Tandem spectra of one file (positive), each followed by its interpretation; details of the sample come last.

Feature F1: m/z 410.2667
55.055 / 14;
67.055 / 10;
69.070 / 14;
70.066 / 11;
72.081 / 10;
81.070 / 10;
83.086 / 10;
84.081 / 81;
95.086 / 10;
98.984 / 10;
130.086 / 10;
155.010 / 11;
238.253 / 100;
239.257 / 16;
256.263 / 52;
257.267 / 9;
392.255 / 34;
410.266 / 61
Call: [M+H]+ of LPE O-14:1, C19H40NO6P. Estimated probability 0.91. RT = 2.9 min.
Fragment ions: 410.266 precursor; 392.255 C19H39NO5P+ loss of H2O; 256.263 C16H34NO+; 238.253 C16H32N+; 155.010 C3H8O5P+; 130.086 C6H12NO2+; 98.984 H4O4P+; 95.086 C7H11+; 84.081 C5H10N+; 83.086 C6H11+; 81.070 C6H9+; 72.081 C4H10N+; 70.066 C4H8N+; 69.070 C5H9+; 67.055 C5H7+; 55.055 C4H7+

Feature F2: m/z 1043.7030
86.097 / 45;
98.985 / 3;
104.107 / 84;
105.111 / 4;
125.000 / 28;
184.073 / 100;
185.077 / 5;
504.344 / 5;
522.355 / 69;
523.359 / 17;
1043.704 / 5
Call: The ion is C52H105N2O14P2+. Likely class: Glycerophospholipids. Estimated probability 0.99. RT = 3.0 min.
Fragment ions: 1043.704 precursor; 504.344 C26H51NO6P+; 184.073 C5H15NO4P+; 125.000 C2H6O4P+; 104.107 C5H14NO+; 86.097 C5H12N+

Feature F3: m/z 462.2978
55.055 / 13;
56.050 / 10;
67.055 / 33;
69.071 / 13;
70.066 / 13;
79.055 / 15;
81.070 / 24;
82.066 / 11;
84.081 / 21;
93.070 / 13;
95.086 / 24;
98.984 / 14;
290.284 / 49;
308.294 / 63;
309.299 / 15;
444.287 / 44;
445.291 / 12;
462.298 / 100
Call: The ion is C23H45NO6P+. Likely class: Glycerophospholipids. Estimated probability 0.96. RT = 2.9 min.
Fragment ions: 462.298 precursor; 444.287 C23H43NO5P+ loss of H2O; 308.294 C20H38NO+; 290.284 C20H36N+; 98.984 H4O4P+; 95.086 C7H11+; 93.070 C7H9+; 84.081 C5H10N+; 82.066 C5H8N+; 81.070 C6H9+; 79.055 C6H7+; 70.066 C4H8N+; 69.071 C5H9+; 67.055 C5H7+; 56.050 C3H6N+; 55.055 C4H7+

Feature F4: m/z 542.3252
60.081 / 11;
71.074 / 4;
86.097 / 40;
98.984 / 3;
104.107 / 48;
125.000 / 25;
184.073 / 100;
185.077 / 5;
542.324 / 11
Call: [M+H]+ of LPC 20:5, C28H48NO7P (rule-based lipid annotation). RT = 2.8 min.
Fragment ions: 542.324 precursor; 184.073 C5H15NO4P+; 125.000 C2H6O4P+; 104.107 C5H14NO+; 86.097 C5H12N+; 60.081 C3H10N+

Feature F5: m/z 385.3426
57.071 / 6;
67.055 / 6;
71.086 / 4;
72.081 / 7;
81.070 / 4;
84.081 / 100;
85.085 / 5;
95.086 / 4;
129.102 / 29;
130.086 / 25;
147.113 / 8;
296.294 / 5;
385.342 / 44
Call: [M+H]+, C22H44N2O3, CCCCCCCCCCCCCCCC(=O)NC(CCCCN)C(=O)O, Lys-C16:0 [level 2] The isomer CCCCCCCCCCCCCCCC(=O)NCCCCC(N)C(=O)O fits about as well. RT = 2.9 min.
Fragment ions: 385.342 precursor; 147.113 C6H15N2O2+; 130.086 C6H12NO2+; 129.102 C6H13N2O+; 95.086 C7H11+; 84.081 C5H10N+; 81.070 C6H9+; 71.086 C5H11+; 67.055 C5H7+; 57.071 C4H9+

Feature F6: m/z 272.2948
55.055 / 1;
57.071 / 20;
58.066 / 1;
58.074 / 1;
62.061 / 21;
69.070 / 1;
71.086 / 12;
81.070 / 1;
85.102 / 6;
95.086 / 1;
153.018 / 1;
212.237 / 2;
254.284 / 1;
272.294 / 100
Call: C17H38NO+; most likely C17H37NO as [M+H]+. No structure assigned. Estimated probability 0.98. RT = 2.9 min.
Ranked candidates for C17H37NO [M+H]+: CCCCCCCCCCCCCC(C)NCCO (in silico), p=0.12; 2-pentadecoxyethanamine, CCCCCCCCCCCCCCCOCCN, p=0.10; none of these, p=0.78
Fragment ions: 272.294 precursor; 254.284 C17H36N+ loss of H2O; 212.237 C14H30N+ loss of C3H8O; 95.086 C7H11+; 85.102 C6H13+; 81.070 C6H9+; 71.086 C5H11+; 69.070 C5H9+; 62.061 C2H8NO+; 58.066 C3H8N+; 57.071 C4H9+; 55.055 C4H7+

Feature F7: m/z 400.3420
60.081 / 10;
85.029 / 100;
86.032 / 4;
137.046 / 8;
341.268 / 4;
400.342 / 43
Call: The ion is C23H46NO4+. Likely class: Fatty Acyls. Estimated probability 1.00. RT = 3.0 min.
Fragment ions: 400.342 precursor; 85.029 C4H5O2+; 60.081 C3H10N+

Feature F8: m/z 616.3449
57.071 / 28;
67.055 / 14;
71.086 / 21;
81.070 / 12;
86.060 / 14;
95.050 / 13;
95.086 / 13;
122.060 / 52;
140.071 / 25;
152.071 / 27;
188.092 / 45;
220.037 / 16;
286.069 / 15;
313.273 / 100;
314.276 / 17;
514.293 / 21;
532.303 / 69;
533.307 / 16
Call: C27H55NO12P+; most likely C27H54NO12P as [M+H]+. No structure assigned. Likely class: Glycerophospholipids. Estimated probability 0.92. RT = 2.9 min.
Ranked candidates for C27H54NO12P [M+H]+: CCCCCCCCCCCCCCCC(=O)OCC(O)COP(=O)(O)OCCNCC1(O)OCC(O)C(O)C1O, p=0.24; CCCCCCCCCCCCCCCC(=O)OC(CO)COP(=O)(O)OCCNCC1(O)OCC(O)C(O)C1O, p=0.09; none of these, p=0.67
Fragment ions: 532.303 C26H47NO8P+ loss of CH8O4; 514.293 C26H45NO7P+; 313.273 C19H37O3+; 286.069 C8H17NO8P+; 220.037 C7H11NO5P+; 188.092 C8H14NO4+; 152.071 C8H10NO2+; 140.071 C7H10NO2+; 122.060 C7H8NO+; 95.086 C7H11+; 95.050 C6H7O+; 86.060 C4H8NO+; 81.070 C6H9+; 71.086 C5H11+; 67.055 C5H7+; 57.071 C4H9+

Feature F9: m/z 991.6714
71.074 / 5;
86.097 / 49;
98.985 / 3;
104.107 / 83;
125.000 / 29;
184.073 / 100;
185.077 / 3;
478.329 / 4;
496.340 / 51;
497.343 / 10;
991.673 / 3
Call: The ion is C48H101N2O14P2+. Likely class: Glycerophospholipids. Estimated probability 0.98. RT = 2.9 min.
Fragment ions: 991.673 precursor; 496.340 C24H51NO7P+; 478.329 C24H49NO6P+; 184.073 C5H15NO4P+; 125.000 C2H6O4P+; 104.107 C5H14NO+; 86.097 C5H12N+

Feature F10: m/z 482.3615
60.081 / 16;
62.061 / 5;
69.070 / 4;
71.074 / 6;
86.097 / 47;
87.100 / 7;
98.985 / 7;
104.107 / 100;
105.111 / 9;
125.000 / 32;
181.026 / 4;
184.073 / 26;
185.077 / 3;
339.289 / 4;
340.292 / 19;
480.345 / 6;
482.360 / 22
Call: [M+H]+ of C24H52NO6P. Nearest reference: LPC O-16:0; the fit is partial. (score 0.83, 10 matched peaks). RT = 3.0 min.
Fragment ions: 482.360 precursor; 184.073 C5H15NO4P+; 125.000 C2H6O4P+; 104.107 C5H14NO+; 98.985 H4O4P+; 86.097 C5H12N+; 60.081 C3H10N+

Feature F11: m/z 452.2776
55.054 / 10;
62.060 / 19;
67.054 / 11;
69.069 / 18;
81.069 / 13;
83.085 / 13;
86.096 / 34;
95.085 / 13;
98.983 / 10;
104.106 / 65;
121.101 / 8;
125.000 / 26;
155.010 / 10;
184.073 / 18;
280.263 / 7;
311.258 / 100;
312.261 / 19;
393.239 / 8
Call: The ion is C21H43NO7P+. Likely class: Glycerophospholipids. Estimated probability 0.99. RT = 2.8 min.
Fragment ions: 393.239 C19H38O6P+ loss of C2H5NO; 311.258 C19H35O3+; 184.073 C5H15NO4P+; 155.010 C3H8O5P+; 125.000 C2H6O4P+; 121.101 C9H13+; 86.096 C5H12N+; 83.085 C6H11+; 81.069 C6H9+; 69.069 C5H9+; 67.054 C5H7+; 62.060 C2H8NO+; 55.054 C4H7+

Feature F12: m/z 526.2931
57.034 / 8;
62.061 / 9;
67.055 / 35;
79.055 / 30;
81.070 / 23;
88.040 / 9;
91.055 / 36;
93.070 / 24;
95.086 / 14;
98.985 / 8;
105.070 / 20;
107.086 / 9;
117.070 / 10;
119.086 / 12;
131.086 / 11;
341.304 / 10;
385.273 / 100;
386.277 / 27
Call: LPE 22:6, C27H44NO7P, [M+H]+; lysophosphatidylethanolamine by its class-specific fragments. Double-bond position and branching are not determined. RT = 2.9 min.
Fragment ions: 131.086 C10H11+; 119.086 C9H11+; 117.070 C9H9+; 107.086 C8H11+; 105.070 C8H9+; 98.985 H4O4P+; 95.086 C7H11+; 93.070 C7H9+; 91.055 C7H7+; 88.040 C3H6NO2+; 81.070 C6H9+; 79.055 C6H7+; 67.055 C5H7+; 62.061 C2H8NO+; 57.034 C3H5O+

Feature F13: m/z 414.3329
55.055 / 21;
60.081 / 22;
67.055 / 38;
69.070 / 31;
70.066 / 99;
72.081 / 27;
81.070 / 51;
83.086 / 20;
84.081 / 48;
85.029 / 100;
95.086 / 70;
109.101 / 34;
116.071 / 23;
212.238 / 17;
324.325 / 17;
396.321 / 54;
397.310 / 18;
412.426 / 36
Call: Ion formula probably C22H44N3O4+. Estimated probability 0.81. RT = 2.8 min.
Fragment ions: 396.321 C22H42N3O3+ loss of H2O; 212.238 C14H30N+; 116.071 C5H10NO2+; 109.101 C8H13+; 95.086 C7H11+; 85.029 C4H5O2+; 84.081 C5H10N+; 83.086 C6H11+; 81.070 C6H9+; 72.081 C4H10N+; 70.066 C4H8N+; 69.070 C5H9+; 67.055 C5H7+; 60.081 C3H10N+; 55.055 C4H7+

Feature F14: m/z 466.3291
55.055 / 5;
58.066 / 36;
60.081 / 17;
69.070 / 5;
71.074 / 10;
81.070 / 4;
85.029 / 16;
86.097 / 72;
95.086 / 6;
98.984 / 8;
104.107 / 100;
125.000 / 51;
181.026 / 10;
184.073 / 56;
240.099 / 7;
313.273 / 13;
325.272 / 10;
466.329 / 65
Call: [M+H]+ of LPC O-15:1, C23H48NO6P. Estimated probability 0.96. RT = 2.9 min.
Fragment ions: 466.329 precursor; 240.099 C8H19NO5P+; 184.073 C5H15NO4P+; 181.026 C5H10O5P+; 125.000 C2H6O4P+; 104.107 C5H14NO+; 98.984 H4O4P+; 95.086 C7H11+; 86.097 C5H12N+; 85.029 C4H5O2+; 81.070 C6H9+; 69.070 C5H9+; 60.081 C3H10N+; 58.066 C3H8N+; 55.055 C4H7+

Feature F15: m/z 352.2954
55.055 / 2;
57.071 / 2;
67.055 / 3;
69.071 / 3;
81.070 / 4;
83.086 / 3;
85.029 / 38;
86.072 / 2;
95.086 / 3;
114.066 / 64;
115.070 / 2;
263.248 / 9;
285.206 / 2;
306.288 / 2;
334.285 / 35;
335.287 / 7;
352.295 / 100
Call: C20H38N3O2+; most likely C20H37N3O2 as [M+H]+. No structure assigned. Estimated probability 0.77. RT = 2.9 min.
Fragment ions: 352.295 precursor; 334.285 C20H36N3O+ loss of H2O; 263.248 C17H31N2+ loss of C3H7NO2; 114.066 C4H8N3O+; 95.086 C7H11+; 85.029 C4H5O2+; 83.086 C6H11+; 81.070 C6H9+; 69.071 C5H9+; 67.055 C5H7+

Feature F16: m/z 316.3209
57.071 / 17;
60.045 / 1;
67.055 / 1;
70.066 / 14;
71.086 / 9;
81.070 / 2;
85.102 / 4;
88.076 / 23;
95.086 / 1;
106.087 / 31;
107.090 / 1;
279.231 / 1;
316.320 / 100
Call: The ion is C19H42NO2+. Estimated probability 1.00. RT = 2.8 min.
Fragment ions: 316.320 precursor; 95.086 C7H11+; 85.102 C6H13+; 81.070 C6H9+; 71.086 C5H11+; 57.071 C4H9+

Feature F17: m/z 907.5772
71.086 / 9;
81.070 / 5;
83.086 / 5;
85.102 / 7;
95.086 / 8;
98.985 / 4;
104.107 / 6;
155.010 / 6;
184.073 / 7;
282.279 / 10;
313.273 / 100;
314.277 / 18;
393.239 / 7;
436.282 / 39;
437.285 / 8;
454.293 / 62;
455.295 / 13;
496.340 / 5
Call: The ion is C42H89N2O14P2+. Likely class: Glycerophospholipids. Estimated probability 0.99. RT = 2.9 min.
Fragment ions: 496.340 C24H51NO7P+; 436.282 C21H43NO6P+; 313.273 C19H37O3+; 282.279 C18H36NO+; 184.073 C5H15NO4P+; 155.010 C3H8O5P+; 104.107 C5H14NO+; 95.086 C7H11+; 85.102 C6H13+; 83.086 C6H11+; 81.070 C6H9+; 71.086 C5H11+

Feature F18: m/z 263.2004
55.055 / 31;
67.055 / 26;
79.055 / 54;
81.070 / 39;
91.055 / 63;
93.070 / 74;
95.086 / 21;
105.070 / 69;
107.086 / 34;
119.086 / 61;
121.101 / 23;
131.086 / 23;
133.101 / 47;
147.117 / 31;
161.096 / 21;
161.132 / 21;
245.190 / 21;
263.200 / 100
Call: The ion is C17H27O2+. Estimated probability 1.00. RT = 2.9 min.
Fragment ions: 263.200 precursor; 245.190 C17H25O+ loss of H2O; 161.132 C12H17+; 161.096 C11H13O+; 147.117 C11H15+; 133.101 C10H13+; 131.086 C10H11+; 121.101 C9H13+; 119.086 C9H11+; 107.086 C8H11+; 105.070 C8H9+; 95.086 C7H11+; 93.070 C7H9+; 91.055 C7H7+; 81.070 C6H9+; 79.055 C6H7+; 67.055 C5H7+; 55.055 C4H7+

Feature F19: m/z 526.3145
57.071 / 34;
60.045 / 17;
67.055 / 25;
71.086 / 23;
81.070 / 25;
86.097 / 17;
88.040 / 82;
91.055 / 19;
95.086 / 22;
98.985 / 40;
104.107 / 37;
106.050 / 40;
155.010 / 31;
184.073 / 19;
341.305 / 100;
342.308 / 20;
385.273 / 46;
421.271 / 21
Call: [M+H]+ of LPS 18:0, C24H48NO9P. Estimated probability 0.90. RT = 2.9 min.
Fragment ions: 421.271 C21H42O6P+; 385.273 C18H42O6P+; 341.305 C21H41O3+; 184.073 C5H15NO4P+; 155.010 C3H8O5P+; 106.050 C3H8NO3+; 104.107 C5H14NO+; 98.985 H4O4P+; 95.086 C7H11+; 91.055 C7H7+; 88.040 C3H6NO2+; 86.097 C5H12N+; 81.070 C6H9+; 71.086 C5H11+; 67.055 C5H7+; 60.045 C2H6NO+; 57.071 C4H9+

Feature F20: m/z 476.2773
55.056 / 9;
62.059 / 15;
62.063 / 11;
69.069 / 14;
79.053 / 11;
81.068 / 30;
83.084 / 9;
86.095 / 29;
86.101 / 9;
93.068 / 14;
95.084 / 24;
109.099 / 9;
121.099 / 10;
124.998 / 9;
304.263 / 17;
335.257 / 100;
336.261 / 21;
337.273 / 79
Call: Fragments are those of a lysophosphatidylethanolamine. Mass fits LPE 18:3, C23H42NO7P, as [M+H]+. RT = 2.9 min.
Fragment ions: 337.273 C21H37O3+; 335.257 C21H35O3+; 304.263 C20H34NO+

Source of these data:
Source: Mus musculus
Acquired on: Q Exactive Plus
Study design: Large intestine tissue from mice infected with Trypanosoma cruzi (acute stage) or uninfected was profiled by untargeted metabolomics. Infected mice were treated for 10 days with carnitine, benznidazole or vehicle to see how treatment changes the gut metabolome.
Intestine segment position: B
Health: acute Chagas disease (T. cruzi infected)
Material: large intestine tissue
Treatment: benznidazole
Time: 10 days of treatment
Study: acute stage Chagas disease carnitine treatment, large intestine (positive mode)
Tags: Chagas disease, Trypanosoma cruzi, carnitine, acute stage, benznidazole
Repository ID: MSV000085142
